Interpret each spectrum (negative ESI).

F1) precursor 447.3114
- 83.0501|3 C5H7O-
- 289.2536|3 C20H33O- (C7H10O4 lost)
- 329.2854|5 C23H37O- (C4H6O4 lost)
- 331.3004|2 C23H39O- (C4H4O4 lost)
- 367.3004|4 C26H39O- (CH4O4 lost)
- 385.3114|11 C26H41O2- (CH2O3 lost)
- 411.3495|2
- 447.3120|100 C27H43O5- (precursor)
Annotation: Likely formula C27H44O5 ([M-H]-, ion C27H43O5-). Confidence 0.99.

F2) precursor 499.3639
- 125.0972|57 C8H13O-
- 187.0977|26 C9H15O4-
- 243.1240|15 C12H19O5-
- 255.2332|46 C16H31O2-
- 261.1346|20 C12H21O6-
- 499.3653|100 C28H51O7- (precursor)
Annotation: Composition C28H51O7-; not identified further. Class: Glycerolipids. Confidence 1.00.

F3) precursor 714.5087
- 255.2334|36 C16H31O2-
- 279.2333|100 C18H31O2-
- 452.2784|5 C21H43NO7P-
- 714.5090|82 C39H73NO8P- (precursor)
Annotation: Lipid: PE 16:0_18:2 (C39H74NO8P, [M-H]-).

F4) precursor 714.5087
- 255.2332|36 C16H31O2-
- 279.2332|100 C18H31O2-
- 452.2787|5 C21H43NO7P-
- 714.5090|81 C39H73NO8P- (precursor)
Annotation: [M-H]- of PE 16:0_18:2, C39H74NO8P (rule-based lipid annotation).

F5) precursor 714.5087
- 255.2332|35 C16H31O2-
- 279.2331|100 C18H31O2-
- 452.2783|5 C21H43NO7P-
- 714.5087|89 C39H73NO8P- (precursor)
Annotation: [M-H]- of PE 16:0_18:2, C39H74NO8P (rule-based lipid annotation).

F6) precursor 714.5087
- 78.9590|4 O3P-
- 255.2333|38 C16H31O2-
- 279.2333|100 C18H31O2-
- 280.2365|8
- 452.2795|4 C21H43NO7P-
- 714.5062|91 C39H73NO8P- (precursor)
Annotation: [M-H]- of PE 16:0_18:2, C39H74NO8P (rule-based lipid annotation). Double-bond positions are not determined.

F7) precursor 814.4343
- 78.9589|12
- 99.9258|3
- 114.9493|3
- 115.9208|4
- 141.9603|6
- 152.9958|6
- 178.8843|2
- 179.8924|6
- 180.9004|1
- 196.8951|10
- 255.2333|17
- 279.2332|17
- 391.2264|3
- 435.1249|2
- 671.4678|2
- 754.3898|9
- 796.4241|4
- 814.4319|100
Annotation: Unknown.

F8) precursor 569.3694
- 151.1130|20 C10H15O-
- 169.1236|19 C10H17O2-
- 213.1135|5 C11H17O4-
- 255.2332|47 C16H31O2-
- 569.3698|100 C31H53O9- (precursor)
Annotation: Likely formula C31H54O9 ([M-H]-, ion C31H53O9-). Confidence 0.90.

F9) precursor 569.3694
- 151.1126|15 C10H15O-
- 169.1232|16 C10H17O2-
- 255.2329|45 C16H31O2-
- 569.3698|100 C31H53O9- (precursor)
Annotation: Likely formula C31H54O9 ([M-H]-, ion C31H53O9-). Confidence 0.90.

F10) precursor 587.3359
- 78.9589|22 O3P-
- 152.9960|32 C3H6O5P-
- 171.1029|39 C9H15O3-
- 279.2332|47 C18H31O2-
- 307.0954|18 C12H20O7P-
- 325.1064|5 C12H22O8P-
- 415.2261|20 C21H36O6P- (C9H16O3 lost)
- 433.2370|9 C21H38O7P- (C9H14O2 lost)
- 587.3367|100 C30H52O9P- (precursor)
Annotation: Composition C30H52O9P-; not identified further. Class: Glycerophospholipids. Confidence 1.00.

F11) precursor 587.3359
- 78.9590|23 O3P-
- 152.9961|36 C3H6O5P-
- 171.1030|75 C9H15O3-
- 279.2332|29 C18H31O2-
- 307.0955|36 C12H20O7P-
- 325.1064|12 C12H22O8P-
- 587.3364|100 C30H52O9P- (precursor)
Annotation: Composition C30H52O9P-; not identified further. Class: Glycerophospholipids. Confidence 1.00.

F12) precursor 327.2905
- 89.0244|14 C3H5O3-
- 255.2334|17 C16H31O2- (C4H8O lost)
- 281.2853|24 C19H37O- (CH2O2 lost)
- 327.2912|100 C20H39O3- (precursor)
Annotation: Composition C20H39O3-; not identified further. Class: Fatty Acyls. Confidence 1.00.

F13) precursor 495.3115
- 119.0866|6 C9H11-
- 275.2379|9 C19H31O-
- 389.3212|4 C29H41- (C2H2O5 lost)
- 407.3322|5 C29H43O- (C2O4 lost)
- 451.3225|13 C30H43O3- (CO2 lost)
- 495.3122|100 C31H43O5- (precursor)
Annotation: Likely formula C31H44O5 ([M-H]-, ion C31H43O5-). Class: Prenol lipids. Confidence 0.97.
Possible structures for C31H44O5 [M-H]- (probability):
- C=C(C(=O)CC(C)C1CCC2(C)C3=CCC(C(=C)C)C(C)(CCC(=O)O)C3=CCC12C)C(C)C(=O)O (13%)
- CC1(C)CCC2(C(=O)O)CCC3(C)C(=CCC4C5(C)C=C(C(=O)O)C(=O)C(C)(C)C5CCC43C)C2C1 (7%)
- none of these (80%)

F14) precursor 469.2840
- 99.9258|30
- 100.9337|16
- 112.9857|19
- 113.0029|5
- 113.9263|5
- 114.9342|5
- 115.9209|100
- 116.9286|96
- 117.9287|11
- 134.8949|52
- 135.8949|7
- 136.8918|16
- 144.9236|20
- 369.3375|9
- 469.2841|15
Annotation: Unassigned.

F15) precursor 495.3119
- 119.0867|6 C9H11-
- 275.2383|9 C19H31O-
- 389.3229|4
- 407.3324|6 C29H43O- (C2O4 lost)
- 451.3224|13 C30H43O3- (CO2 lost)
- 495.3124|100 C31H43O5- (precursor)
Annotation: Likely formula C31H44O5 ([M-H]-, ion C31H43O5-). Class: Prenol lipids. Confidence 0.97.
Possible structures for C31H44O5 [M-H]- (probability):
- C=C(C(=O)CC(C)C1CCC2(C)C3=CCC(C(=C)C)C(C)(CCC(=O)O)C3=CCC12C)C(C)C(=O)O (13%)
- CC1(C)CCC2(C(=O)O)CCC3(C)C(=CCC4C5(C)C=C(C(=O)O)C(=O)C(C)(C)C5CCC43C)C2C1 (7%)
- none of these (80%)

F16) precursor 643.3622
- 78.9590|100 O3P-
- 96.9697|12 H2O4P-
- 152.9962|15 C3H6O5P-
- 183.1394|16 C11H19O2-
- 279.2332|11 C18H31O2-
- 363.1219|9 C15H24O8P-
- 643.3608|77 C33H56O10P- (precursor)
Annotation: Likely formula C33H57O10P ([M-H]-, ion C33H56O10P-). Class: Glycerophospholipids. Confidence 0.94.

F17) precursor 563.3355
- 78.9589|100 O3P-
- 96.9696|10 H2O4P-
- 152.9956|68 C3H6O5P-
- 171.1025|47 C9H15O3-
- 255.2329|97 C16H31O2-
- 307.0950|16 C12H20O7P-
- 391.2256|51 C19H36O6P- (C9H16O3 lost)
- 409.2360|29 C19H38O7P- (C9H14O2 lost)
- 563.3349|35 C28H52O9P- (precursor)
Annotation: Composition C28H52O9P-; not identified further. Class: Glycerophospholipids. Confidence 1.00.

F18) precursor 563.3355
- 78.9589|100 O3P-
- 96.9697|11 H2O4P-
- 152.9961|71 C3H6O5P-
- 171.1030|46 C9H15O3-
- 255.2334|96 C16H31O2-
- 307.0952|15 C12H20O7P-
- 391.2259|46 C19H36O6P- (C9H16O3 lost)
- 409.2362|25 C19H38O7P- (C9H14O2 lost)
- 563.3356|29 C28H52O9P- (precursor)
Annotation: Composition C28H52O9P-; not identified further. Class: Glycerophospholipids. Confidence 1.00.

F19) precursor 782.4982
- 78.9589|16 O3P-
- 152.9959|20 C3H6O5P-
- 255.2331|10 C16H31O2-
- 279.2332|95 C18H31O2-
- 295.2279|9 C18H31O3-
- 415.2259|24 C21H36O6P-
- 433.2369|8 C21H38O7P-
- 695.4668|23 C39H68O8P- (C3H5NO2 lost)
- 714.5092|14
- 782.5046|100 C42H73NO10P- (precursor)
Annotation: phosphatidylserine; PS 18:2_18:2; C42H74NO10P; [M-H]-.

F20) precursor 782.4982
- 78.9589|17 O3P-
- 152.9961|18 C3H6O5P-
- 255.2334|12 C16H31O2-
- 279.2333|94 C18H31O2-
- 295.2281|18 C18H31O3-
- 415.2260|19 C21H36O6P-
- 695.4665|17 C39H68O8P- (C3H5NO2 lost)
- 714.5092|13
- 782.5037|100 C42H73NO10P- (precursor)
Annotation: PS 18:2_18:2, C42H74NO10P, [M-H]-; phosphatidylserine by its class-specific fragments.

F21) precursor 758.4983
- 78.9591|18 O3P-
- 152.9960|21 C3H6O5P-
- 255.2333|55 C16H31O2-
- 279.2331|19 C18H31O2-
- 281.2488|9 C18H33O2-
- 295.2281|11 C18H31O3-
- 391.2259|21 C19H36O6P-
- 409.2357|6 C19H38O7P-
- 415.2258|5 C21H36O6P-
- 671.4670|26 C37H68O8P- (C3H5NO2 lost)
- 758.5024|100 C40H73NO10P- (precursor)
Annotation: phosphatidylserine; PS 16:0_18:2; C40H74NO10P; [M-H]-.

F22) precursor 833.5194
- 78.9590|8 O3P-
- 96.9697|3 H2O4P-
- 152.9960|6 C3H6O5P-
- 223.0016|2 C6H8O7P-
- 241.0121|11 C6H10O8P-
- 255.2333|20 C16H31O2-
- 279.2332|18 C18H31O2-
- 391.2256|4 C19H36O6P-
- 553.2789|3 C25H46O11P-
- 833.5203|100 C43H78O13P- (precursor)
Annotation: phosphatidylinositol; PI 16:0_18:2; C43H79O13P; [M-H]-.

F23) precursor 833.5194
- 78.9590|9 O3P-
- 96.9697|3 H2O4P-
- 152.9960|6 C3H6O5P-
- 223.0018|3 C6H8O7P-
- 241.0122|13 C6H10O8P-
- 255.2334|21 C16H31O2-
- 259.0218|1 C6H12O9P-
- 279.2333|21 C18H31O2-
- 391.2262|4 C19H36O6P-
- 553.2797|3 C25H46O11P-
- 833.5204|100 C43H78O13P- (precursor)
Annotation: [M-H]- of PI 16:0_18:2, C43H79O13P (rule-based lipid annotation).

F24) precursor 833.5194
- 78.9590|8 O3P-
- 96.9697|2 H2O4P-
- 152.9961|5 C3H6O5P-
- 223.0017|2 C6H8O7P-
- 241.0121|12 C6H10O8P-
- 255.2333|21 C16H31O2-
- 259.0228|1 C6H12O9P-
- 279.2332|19 C18H31O2-
- 297.0392|1 C9H14O9P-
- 391.2259|3 C19H36O6P-
- 553.2792|3 C25H46O11P-
- 833.5201|100 C43H78O13P- (precursor)
Annotation: phosphatidylinositol; PI 16:0_18:2; C43H79O13P; [M-H]-.

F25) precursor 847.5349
- 78.9589|10 O3P-
- 152.9959|6 C3H6O5P-
- 241.0123|11 C6H10O8P-
- 269.2490|19 C17H33O2-
- 279.2333|19 C18H31O2-
- 405.2415|3 C20H38O6P-
- 567.2949|3 C26H48O11P-
- 847.5377|100 C44H80O13P- (precursor)
Annotation: [M-H]- of PI 17:0_18:2, C44H81O13P (rule-based lipid annotation).

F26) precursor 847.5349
- 78.9591|15 O3P-
- 152.9958|8 C3H6O5P-
- 241.0121|15 C6H10O8P-
- 269.2489|24 C17H33O2-
- 279.2332|24 C18H31O2-
- 847.5380|100 C44H80O13P- (precursor)
Annotation: Level 3: PI 17:0_18:2 | C44H81O13P | [M-H]-.

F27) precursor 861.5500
- 78.9589|13 O3P-
- 152.9960|9 C3H6O5P-
- 241.0124|15 C6H10O8P-
- 279.2332|23 C18H31O2-
- 283.2646|22 C18H35O2-
- 861.5538|100 C45H82O13P- (precursor)
Annotation: Head-group and chain ions give phosphatidylinositol: PI 18:0_18:2, C45H83O13P, [M-H]-. Double-bond positions are not determined.

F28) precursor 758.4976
- 78.9589|23 O3P-
- 96.9697|3 H2O4P-
- 152.9959|30 C3H6O5P-
- 255.2331|69 C16H31O2-
- 279.2328|24 C18H31O2-
- 281.2486|5 C18H33O2-
- 391.2255|26 C19H36O6P-
- 409.2363|9 C19H38O7P-
- 415.2254|6 C21H36O6P-
- 671.4661|39 C37H68O8P- (C3H5NO2 lost)
- 758.5004|100 C40H73NO10P- (precursor)
Annotation: Lipid: PS 16:0_18:2 (C40H74NO10P, [M-H]-).

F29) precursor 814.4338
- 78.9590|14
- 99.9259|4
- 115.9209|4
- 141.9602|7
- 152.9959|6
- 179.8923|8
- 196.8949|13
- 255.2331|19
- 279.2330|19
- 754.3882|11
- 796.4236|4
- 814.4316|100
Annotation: Unassigned.
